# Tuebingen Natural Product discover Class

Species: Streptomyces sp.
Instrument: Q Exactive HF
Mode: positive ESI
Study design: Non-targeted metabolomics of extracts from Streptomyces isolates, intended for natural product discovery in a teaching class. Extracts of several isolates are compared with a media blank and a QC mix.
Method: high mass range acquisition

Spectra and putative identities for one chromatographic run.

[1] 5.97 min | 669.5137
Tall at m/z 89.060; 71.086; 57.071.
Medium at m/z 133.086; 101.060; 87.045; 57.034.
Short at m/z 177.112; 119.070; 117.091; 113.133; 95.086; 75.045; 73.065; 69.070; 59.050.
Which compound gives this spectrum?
Composition C35H73O11+; not identified further. Likely class: Organooxygen compounds.
Peaks:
57.034 C3H5O+
57.071 C4H9+
59.050 C3H7O+
69.070 C5H9+
71.086 C5H11+
73.065 C4H9O+
75.045 C3H7O2+
87.045 C4H7O2+
89.060 C4H9O2+
101.060 C5H9O2+
113.133 C8H17+
117.091 C6H13O2+
119.070 C5H11O3+
133.086 C6H13O3+
177.112 C8H17O4+

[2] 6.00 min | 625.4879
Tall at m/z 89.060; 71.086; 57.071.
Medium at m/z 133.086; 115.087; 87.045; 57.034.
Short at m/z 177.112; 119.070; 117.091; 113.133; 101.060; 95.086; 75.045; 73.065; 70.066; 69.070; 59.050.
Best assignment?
Composition C33H69O10+; not identified further. Likely class: Glycerolipids.
Peaks:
57.034 C3H5O+
57.071 C4H9+
71.086 C5H11+
73.065 C4H9O+
75.045 C3H7O2+
87.045 C4H7O2+
89.060 C4H9O2+
101.060 C5H9O2+
113.133 C8H17+
119.070 C5H11O3+
133.086 C6H13O3+
177.112 C8H17O4+

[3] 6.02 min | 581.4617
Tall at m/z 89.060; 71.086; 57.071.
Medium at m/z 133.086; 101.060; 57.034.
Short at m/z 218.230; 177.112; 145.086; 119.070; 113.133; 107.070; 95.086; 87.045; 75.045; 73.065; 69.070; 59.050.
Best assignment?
Composition C31H65O9+; not identified further. Likely class: Organooxygen compounds.
Peaks:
57.034 C3H5O+
57.071 C4H9+
59.050 C3H7O+
71.086 C5H11+
73.065 C4H9O+
75.045 C3H7O2+
87.045 C4H7O2+
101.060 C5H9O2+
113.133 C8H17+
119.070 C5H11O3+

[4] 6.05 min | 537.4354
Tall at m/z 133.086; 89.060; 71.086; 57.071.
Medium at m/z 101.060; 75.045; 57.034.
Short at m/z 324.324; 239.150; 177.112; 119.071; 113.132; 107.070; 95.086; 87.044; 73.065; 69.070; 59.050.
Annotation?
Likely formula C29H60O8 ([M+H]+, ion C29H61O8+). Likely class: Organooxygen compounds.
Peaks:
57.034 C3H5O+
57.071 C4H9+
59.050 C3H7O+
71.086 C5H11+
73.065 C4H9O+
75.045 C3H7O2+
87.044 C4H7O2+
101.060 C5H9O2+
119.071 C5H11O3+
Ranked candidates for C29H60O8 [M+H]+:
CCCCCCCCCCCCCCCOCCOCCOCCOCCOCCOCCOCCO (0.47)
CC(C)CCCC(C)CCCC(C)CCOCCOCCOCCOCCOCCOCCOCCO (0.04)
something else (0.49)

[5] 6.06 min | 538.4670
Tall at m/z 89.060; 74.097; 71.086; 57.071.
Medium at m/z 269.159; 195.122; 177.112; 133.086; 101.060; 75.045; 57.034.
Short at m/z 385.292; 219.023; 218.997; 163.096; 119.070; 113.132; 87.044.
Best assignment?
Composition C29H64NO7+; not identified further.
Peaks:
57.034 C3H5O+
57.071 C4H9+
71.086 C5H11+
75.045 C3H7O2+
87.044 C4H7O2+
101.060 C5H9O2+
113.132 C8H17+
119.070 C5H11O3+
163.096 C7H15O4+
195.122 C8H19O5+

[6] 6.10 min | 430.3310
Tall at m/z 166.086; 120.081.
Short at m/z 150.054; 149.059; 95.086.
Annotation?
Likely formula C27H43NO3 ([M+H]+, ion C27H44NO3+). Likely class: Carboxylic acids and derivatives.
Peaks:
120.081 C8H10N+
150.054 C8H8NO2+
166.086 C9H12NO2+

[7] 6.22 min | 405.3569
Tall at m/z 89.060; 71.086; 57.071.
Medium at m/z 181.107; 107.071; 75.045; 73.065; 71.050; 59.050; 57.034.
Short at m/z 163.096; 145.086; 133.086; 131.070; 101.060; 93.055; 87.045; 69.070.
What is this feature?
Likely formula C23H48O5 ([M+H]+, ion C23H49O5+). Likely class: Glycerolipids.
Peaks:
57.034 C3H5O+
57.071 C4H9+
59.050 C3H7O+
69.070 C5H9+
71.050 C4H7O+
71.086 C5H11+
73.065 C4H9O+
75.045 C3H7O2+
87.045 C4H7O2+
93.055 C3H9O3+
107.071 C4H11O3+
131.070 C6H11O3+
145.086 C7H13O3+
163.096 C7H15O4+
181.107 C7H17O5+

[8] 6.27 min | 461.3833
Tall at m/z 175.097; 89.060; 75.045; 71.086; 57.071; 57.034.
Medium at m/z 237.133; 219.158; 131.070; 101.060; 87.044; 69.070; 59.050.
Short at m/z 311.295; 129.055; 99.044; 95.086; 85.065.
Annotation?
Composition C26H53O6+; not identified further.
Peaks:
57.034 C3H5O+
57.071 C4H9+
59.050 C3H7O+
69.070 C5H9+
71.086 C5H11+
75.045 C3H7O2+
85.065 C5H9O+
87.044 C4H7O2+
95.086 C7H11+
99.044 C5H7O2+
101.060 C5H9O2+
129.055 C6H9O3+
131.070 C6H11O3+
175.097 C8H15O4+
237.133 C10H21O6+
311.295 C20H39O2+

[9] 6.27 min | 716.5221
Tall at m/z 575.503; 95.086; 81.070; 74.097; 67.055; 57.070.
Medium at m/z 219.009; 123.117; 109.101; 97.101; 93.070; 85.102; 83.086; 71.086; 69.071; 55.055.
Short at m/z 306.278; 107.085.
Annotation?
PE 34:2, C39H74NO8P, [M+H]+; phosphatidylethanolamine by its class-specific fragments. Sum composition; the individual chains are not resolved.
Peaks:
55.055 C4H7+
57.070 C4H9+
67.055 C5H7+
69.071 C5H9+
71.086 C5H11+
74.097 C4H12N+
81.070 C6H9+
83.086 C6H11+
85.102 C6H13+
93.070 C7H9+
95.086 C7H11+
97.101 C7H13+
107.085 C8H11+
109.101 C8H13+
123.117 C9H15+
575.503 C37H67O4+

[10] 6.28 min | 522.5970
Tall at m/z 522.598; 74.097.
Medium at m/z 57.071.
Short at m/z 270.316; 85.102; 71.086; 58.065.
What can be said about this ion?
Composition C36H76N+; not identified further. Likely class: Organonitrogen compounds.
Peaks:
57.071 C4H9+
58.065 C3H8N+
71.086 C5H11+
74.097 C4H12N+
85.102 C6H13+
522.598 C36H76N+ (precursor)

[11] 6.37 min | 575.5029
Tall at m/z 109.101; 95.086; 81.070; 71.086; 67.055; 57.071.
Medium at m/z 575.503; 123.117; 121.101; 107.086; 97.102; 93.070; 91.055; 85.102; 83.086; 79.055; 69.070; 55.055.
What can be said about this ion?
Likely formula C37H68O5 ([M+H-H2O]+, ion C37H67O4+). Likely class: Glycerolipids.
Peaks:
55.055 C4H7+
57.071 C4H9+
67.055 C5H7+
69.070 C5H9+
71.086 C5H11+
79.055 C6H7+
81.070 C6H9+
83.086 C6H11+
85.102 C6H13+
91.055 C7H7+
93.070 C7H9+
95.086 C7H11+
97.102 C7H13+
107.086 C8H11+
109.101 C8H13+
121.101 C9H13+
123.117 C9H15+
575.503 C37H67O4+ (precursor)

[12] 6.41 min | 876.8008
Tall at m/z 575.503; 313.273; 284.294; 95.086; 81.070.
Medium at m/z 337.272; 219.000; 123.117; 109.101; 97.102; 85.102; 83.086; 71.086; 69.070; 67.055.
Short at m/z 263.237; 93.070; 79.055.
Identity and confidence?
Composition C55H106NO6+; not identified further.
Peaks:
67.055 C5H7+
69.070 C5H9+
71.086 C5H11+
79.055 C6H7+
81.070 C6H9+
83.086 C6H11+
85.102 C6H13+
93.070 C7H9+
95.086 C7H11+
97.102 C7H13+
109.101 C8H13+
123.117 C9H15+
263.237 C18H31O+
284.294 C18H38NO+
575.503 C37H67O4+

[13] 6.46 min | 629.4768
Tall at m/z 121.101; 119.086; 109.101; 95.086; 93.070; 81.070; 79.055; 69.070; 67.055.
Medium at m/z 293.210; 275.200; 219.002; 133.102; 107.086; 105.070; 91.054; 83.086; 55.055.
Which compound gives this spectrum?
Formula C39H64O6 ([M+H]+), rings plus double bonds: 8. No structure assigned.
Peaks:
55.055 C4H7+
67.055 C5H7+
69.070 C5H9+
79.055 C6H7+
81.070 C6H9+
83.086 C6H11+
91.054 C7H7+
93.070 C7H9+
95.086 C7H11+
105.070 C8H9+
107.086 C8H11+
109.101 C8H13+
119.086 C9H11+
121.101 C9H13+
133.102 C10H13+
275.200 C18H27O2+

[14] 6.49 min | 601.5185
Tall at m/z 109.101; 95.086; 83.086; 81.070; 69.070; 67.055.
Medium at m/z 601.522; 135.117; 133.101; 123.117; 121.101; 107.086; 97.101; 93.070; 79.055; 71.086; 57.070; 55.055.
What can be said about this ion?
Likely formula C39H70O5 ([M+H-H2O]+, ion C39H69O4+). Likely class: Glycerolipids.
Peaks:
55.055 C4H7+
57.070 C4H9+
67.055 C5H7+
69.070 C5H9+
71.086 C5H11+
79.055 C6H7+
81.070 C6H9+
83.086 C6H11+
93.070 C7H9+
95.086 C7H11+
97.101 C7H13+
107.086 C8H11+
109.101 C8H13+
121.101 C9H13+
123.117 C9H15+
133.101 C10H13+
135.117 C10H15+
601.522 C39H69O4+ (precursor)

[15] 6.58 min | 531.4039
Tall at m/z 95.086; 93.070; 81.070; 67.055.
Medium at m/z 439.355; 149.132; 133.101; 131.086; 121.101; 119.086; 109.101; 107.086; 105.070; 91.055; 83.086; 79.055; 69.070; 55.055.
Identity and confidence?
Composition C33H55O5+; not identified further.
Peaks:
55.055 C4H7+
67.055 C5H7+
69.070 C5H9+
79.055 C6H7+
81.070 C6H9+
83.086 C6H11+
91.055 C7H7+
93.070 C7H9+
95.086 C7H11+
105.070 C8H9+
107.086 C8H11+
109.101 C8H13+
119.086 C9H11+
121.101 C9H13+
131.086 C10H11+
133.101 C10H13+
149.132 C11H17+

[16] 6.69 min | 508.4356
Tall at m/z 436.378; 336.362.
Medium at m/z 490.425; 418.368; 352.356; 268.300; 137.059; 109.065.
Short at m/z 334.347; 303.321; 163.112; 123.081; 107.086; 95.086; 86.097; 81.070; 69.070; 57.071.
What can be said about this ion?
Composition C31H58NO4+; not identified further.
Peaks:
57.071 C4H9+
69.070 C5H9+
81.070 C6H9+
86.097 C5H12N+
95.086 C7H11+
107.086 C8H11+
109.065 C7H9O+
123.081 C8H11O+
137.059 C8H9O2+
163.112 C11H15O+
268.300 C18H38N+
334.347 C23H44N+
336.362 C23H46N+
418.368 C27H48NO2+ (loss of C4H10O2)
436.378 C27H50NO3+ (loss of C4H8O)
490.425 C31H56NO3+ (loss of H2O)

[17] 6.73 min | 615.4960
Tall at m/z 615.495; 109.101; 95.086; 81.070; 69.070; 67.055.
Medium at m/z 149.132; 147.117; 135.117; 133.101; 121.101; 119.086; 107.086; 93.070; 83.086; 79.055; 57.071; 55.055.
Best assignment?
Level 3: related to DG 36:6, with +H2 (+2.0157 Da). So [M+H]+ of C39H66O5. Probably two more hydrogens (a reduced form); the site is not known. Treat the relationship as a lead only.
Peaks:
55.055 C4H7+
57.071 C4H9+
67.055 C5H7+
69.070 C5H9+
79.055 C6H7+
81.070 C6H9+
83.086 C6H11+
93.070 C7H9+
95.086 C7H11+
107.086 C8H11+
109.101 C8H13+
119.086 C9H11+
121.101 C9H13+
133.101 C10H13+
135.117 C10H15+
147.117 C11H15+
149.132 C11H17+
615.495 C39H67O5+ (precursor)

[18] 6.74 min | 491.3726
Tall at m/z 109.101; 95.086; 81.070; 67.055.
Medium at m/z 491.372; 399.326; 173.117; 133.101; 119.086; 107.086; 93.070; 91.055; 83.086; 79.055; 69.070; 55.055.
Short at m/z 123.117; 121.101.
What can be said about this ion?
Composition C30H51O5+; not identified further.
Peaks:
55.055 C4H7+
67.055 C5H7+
69.070 C5H9+
79.055 C6H7+
81.070 C6H9+
83.086 C6H11+
91.055 C7H7+
93.070 C7H9+
95.086 C7H11+
107.086 C8H11+
109.101 C8H13+
119.086 C9H11+
121.101 C9H13+
123.117 C9H15+
133.101 C10H13+
173.117 C9H17O3+
399.326 C27H43O2+ (loss of C3H8O3)
491.372 C30H51O5+ (precursor)

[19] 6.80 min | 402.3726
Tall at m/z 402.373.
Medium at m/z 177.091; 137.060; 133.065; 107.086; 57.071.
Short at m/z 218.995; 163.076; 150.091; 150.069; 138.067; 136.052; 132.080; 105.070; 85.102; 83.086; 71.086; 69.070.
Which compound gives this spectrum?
Likely formula C27H47NO ([M+H]+, ion C27H48NO+). Likely class: Benzene and substituted derivatives.
Peaks:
57.071 C4H9+
71.086 C5H11+
85.102 C6H13+
107.086 C8H11+
133.065 C9H9O+
150.091 C9H12NO+
402.373 C27H48NO+ (precursor)

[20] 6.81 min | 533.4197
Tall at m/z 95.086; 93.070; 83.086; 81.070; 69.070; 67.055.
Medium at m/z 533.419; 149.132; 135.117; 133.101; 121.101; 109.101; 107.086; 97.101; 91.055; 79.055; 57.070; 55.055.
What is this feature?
Composition C33H57O5+; not identified further. Likely class: Glycerolipids.
Peaks:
55.055 C4H7+
57.070 C4H9+
67.055 C5H7+
69.070 C5H9+
79.055 C6H7+
81.070 C6H9+
83.086 C6H11+
91.055 C7H7+
93.070 C7H9+
95.086 C7H11+
97.101 C7H13+
107.086 C8H11+
109.101 C8H13+
121.101 C9H13+
133.101 C10H13+
135.117 C10H15+
149.132 C11H17+
533.419 C33H57O5+ (precursor)

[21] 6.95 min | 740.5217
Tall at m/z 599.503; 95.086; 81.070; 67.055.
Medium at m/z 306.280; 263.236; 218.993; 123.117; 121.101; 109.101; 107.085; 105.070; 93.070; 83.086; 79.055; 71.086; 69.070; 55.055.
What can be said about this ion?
PE 36:4, C41H74NO8P, [M+H]+; phosphatidylethanolamine by its class-specific fragments.
Peaks:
55.055 C4H7+
67.055 C5H7+
69.070 C5H9+
71.086 C5H11+
79.055 C6H7+
81.070 C6H9+
83.086 C6H11+
93.070 C7H9+
95.086 C7H11+
105.070 C8H9+
107.085 C8H11+
109.101 C8H13+
121.101 C9H13+
123.117 C9H15+
263.236 C18H31O+
306.280 C20H36NO+
599.503 C39H67O4+

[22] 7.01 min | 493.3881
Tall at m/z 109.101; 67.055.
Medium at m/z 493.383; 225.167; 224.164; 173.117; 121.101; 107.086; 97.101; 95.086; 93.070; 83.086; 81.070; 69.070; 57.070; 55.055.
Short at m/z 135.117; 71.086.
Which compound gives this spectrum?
Composition C30H53O5+; not identified further.
Peaks:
55.055 C4H7+
57.070 C4H9+
67.055 C5H7+
69.070 C5H9+
71.086 C5H11+
81.070 C6H9+
83.086 C6H11+
93.070 C7H9+
95.086 C7H11+
97.101 C7H13+
107.086 C8H11+
109.101 C8H13+
121.101 C9H13+
135.117 C10H15+
173.117 C9H17O3+

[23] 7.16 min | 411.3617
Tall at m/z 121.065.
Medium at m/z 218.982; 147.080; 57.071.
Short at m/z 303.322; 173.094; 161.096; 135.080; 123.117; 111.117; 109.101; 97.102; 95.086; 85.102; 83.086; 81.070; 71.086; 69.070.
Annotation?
Composition C29H47O+; not identified further.
Peaks:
57.071 C4H9+
69.070 C5H9+
71.086 C5H11+
81.070 C6H9+
83.086 C6H11+
85.102 C6H13+
95.086 C7H11+
97.102 C7H13+
109.101 C8H13+
111.117 C8H15+
121.065 C8H9O+
123.117 C9H15+
135.080 C9H11O+
147.080 C10H11O+
161.096 C11H13O+
Ranked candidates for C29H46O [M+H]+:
stigmast-1,4-dien-3-one, CCC(CCC(C)C1CCC2C3CCC4=CC(=O)C=CC4(C)C3CCC12C)C(C)C (0.40)
5DFB5B8A-B23B-476A-A16D-E3081D5A7195, CCC(CCC(C)C1CCC2C3CCC4=CC=CC(=O)C4(C)C3CCC12C)C(C)C (0.04)
something else (0.56)

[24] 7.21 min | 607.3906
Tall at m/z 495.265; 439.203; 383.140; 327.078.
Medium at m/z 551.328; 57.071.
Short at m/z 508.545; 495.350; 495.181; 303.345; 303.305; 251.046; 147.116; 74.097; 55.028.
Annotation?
Likely formula C38H55O4P ([M+H]+, ion C38H56O4P+). Likely class: Organic phosphoric acids and derivatives.
Peaks:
57.071 C4H9+
251.046 C12H12O4P+
327.078 C18H16O4P+
383.140 C22H24O4P+
439.203 C26H32O4P+
495.265 C30H40O4P+
Ranked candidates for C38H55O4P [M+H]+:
CC(C)(C)c1ccc(OP(=O)(Oc2ccc(C(C)(C)C)cc2C(C)(C)C)Oc2ccc(C(C)(C)C)cc2C(C)(C)C)cc1 (in silico) (0.15)
(2-tert-butylphenyl) bis(2,4-ditert-butylphenyl) phosphate, CC(C)(C)c1ccc(OP(=O)(Oc2ccccc2C(C)(C)C)Oc2ccc(C(C)(C)C)cc2C(C)(C)C)c(C(C)(C)C)c1 (0.14)
something else (0.71)

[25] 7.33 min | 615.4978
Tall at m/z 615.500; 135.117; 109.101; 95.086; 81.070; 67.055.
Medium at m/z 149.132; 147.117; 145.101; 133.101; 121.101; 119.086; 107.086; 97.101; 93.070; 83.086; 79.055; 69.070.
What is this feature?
Likely formula C39H66O5 ([M+H]+, ion C39H67O5+). Likely class: Glycerolipids.
Peaks:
67.055 C5H7+
69.070 C5H9+
79.055 C6H7+
81.070 C6H9+
83.086 C6H11+
93.070 C7H9+
95.086 C7H11+
97.101 C7H13+
107.086 C8H11+
109.101 C8H13+
119.086 C9H11+
121.101 C9H13+
133.101 C10H13+
135.117 C10H15+
145.101 C11H13+
147.117 C11H15+
149.132 C11H17+
615.500 C39H67O5+ (precursor)

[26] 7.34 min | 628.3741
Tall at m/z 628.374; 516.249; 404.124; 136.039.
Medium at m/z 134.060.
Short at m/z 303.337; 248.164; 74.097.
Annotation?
Putatively Bemotrizinol (C38H49N3O5, [M+H]+): CCCCC(CC)COc1ccc(-c2nc(-c3ccc(OC)cc3)nc(-c3ccc(OCC(CC)CCCC)cc3O)n2)c(O)c1. Class: Benzenoids / Phenol ethers.
Peaks:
134.060 C8H8NO+
136.039 C7H6NO2+
248.164 C15H22NO2+
404.124 C22H18N3O5+
516.249 C30H34N3O5+
628.374 C38H50N3O5+ (precursor)

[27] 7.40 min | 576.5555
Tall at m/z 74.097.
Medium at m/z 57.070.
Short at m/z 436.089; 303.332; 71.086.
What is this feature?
Unassigned.

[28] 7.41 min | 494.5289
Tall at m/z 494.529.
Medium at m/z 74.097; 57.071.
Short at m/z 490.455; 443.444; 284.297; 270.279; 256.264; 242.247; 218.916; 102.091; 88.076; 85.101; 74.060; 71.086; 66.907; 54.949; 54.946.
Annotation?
Likely formula C33H67NO ([M+H]+, ion C33H68NO+).
Peaks:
57.071 C4H9+
71.086 C5H11+
74.060 C3H8NO+
74.097 C4H12N+
85.101 C6H13+
88.076 C4H10NO+
102.091 C5H12NO+
242.247 C15H32NO+
256.264 C16H34NO+
270.279 C17H36NO+
494.529 C33H68NO+ (precursor)

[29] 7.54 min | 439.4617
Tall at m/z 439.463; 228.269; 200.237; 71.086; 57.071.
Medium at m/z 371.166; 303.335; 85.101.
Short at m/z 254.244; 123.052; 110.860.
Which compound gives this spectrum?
Likely formula C28H58N2O ([M+H]+, ion C28H59N2O+). Likely class: Organic carbonic acids and derivatives.
Peaks:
57.071 C4H9+
71.086 C5H11+
85.101 C6H13+
200.237 C13H30N+
228.269 C15H34N+
439.463 C28H59N2O+ (precursor)
Ranked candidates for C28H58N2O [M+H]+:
CCCCCCCCCCCCCCCNC(=O)NCCCCCCCCCCCC (in silico) (0.11)
something else (0.89)

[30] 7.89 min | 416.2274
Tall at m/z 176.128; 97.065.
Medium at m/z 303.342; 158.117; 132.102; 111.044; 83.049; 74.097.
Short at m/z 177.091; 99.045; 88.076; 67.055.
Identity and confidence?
Tentative composition C20H34NO8+.
Peaks:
67.055 C5H7+
74.097 C4H12N+
83.049 C5H7O+
88.076 C4H10NO+
97.065 C6H9O+
99.045 C5H7O2+
111.044 C6H7O2+
132.102 C6H14NO2+
158.117 C8H16NO2+
176.128 C8H18NO3+
177.091 C11H13O2+

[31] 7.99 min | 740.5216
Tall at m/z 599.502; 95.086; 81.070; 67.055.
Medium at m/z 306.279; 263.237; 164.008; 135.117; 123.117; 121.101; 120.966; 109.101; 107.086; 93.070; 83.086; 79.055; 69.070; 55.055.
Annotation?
Level 3: PE 36:4 | C41H74NO8P | [M+H]+.
Peaks:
55.055 C4H7+
67.055 C5H7+
69.070 C5H9+
79.055 C6H7+
81.070 C6H9+
83.086 C6H11+
93.070 C7H9+
95.086 C7H11+
107.086 C8H11+
109.101 C8H13+
121.101 C9H13+
123.117 C9H15+
135.117 C10H15+
263.237 C18H31O+
306.279 C20H36NO+
